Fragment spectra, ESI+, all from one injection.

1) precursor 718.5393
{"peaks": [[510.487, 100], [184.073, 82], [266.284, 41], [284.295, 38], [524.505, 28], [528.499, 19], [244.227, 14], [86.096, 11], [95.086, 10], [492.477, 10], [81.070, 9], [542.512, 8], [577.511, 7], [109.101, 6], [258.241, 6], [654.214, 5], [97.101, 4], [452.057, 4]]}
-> Fragments are those of a phosphatidylcholine. Mass fits PC 31:1, C39H76NO8P, as [M+H]+. tR 548 s.
Peaks:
81.070 C6H9+
86.096 C5H12N+
95.086 C7H11+
97.101 C7H13+
109.101 C8H13+
184.073 C5H15NO4P+
244.227 C14H30NO2+
266.284 C18H36N+
284.295 C18H38NO+
492.477 C32H62NO2+
510.487 C32H64NO3+
524.505 C33H66NO3+
528.499 C32H66NO4+
542.512 C33H68NO4+

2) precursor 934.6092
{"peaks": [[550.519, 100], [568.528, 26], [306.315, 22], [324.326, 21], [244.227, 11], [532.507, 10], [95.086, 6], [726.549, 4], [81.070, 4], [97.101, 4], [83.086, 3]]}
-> Unknown. tR 544 s.

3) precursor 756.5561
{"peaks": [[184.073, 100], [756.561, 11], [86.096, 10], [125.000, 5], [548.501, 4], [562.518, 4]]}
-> Level 3: PC 34:3 | C42H78NO8P | [M+H]+. tR 556 s.
Peaks:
86.096 C5H12N+
125.000 C2H6O4P+
184.073 C5H15NO4P+
548.501 C35H66NO3+
756.561 C42H79NO8P+ precursor

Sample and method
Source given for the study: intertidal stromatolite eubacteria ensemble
MS platform: Q Exactive
Preparation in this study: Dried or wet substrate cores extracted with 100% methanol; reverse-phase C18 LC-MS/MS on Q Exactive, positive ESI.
Sample: method: C18 reverse phase, positive ESI, Q Exactive; setting: Lower of pool; time: day 2; material: stromatolite substrate core; extract: methanol (100%); core depth: middle
Title: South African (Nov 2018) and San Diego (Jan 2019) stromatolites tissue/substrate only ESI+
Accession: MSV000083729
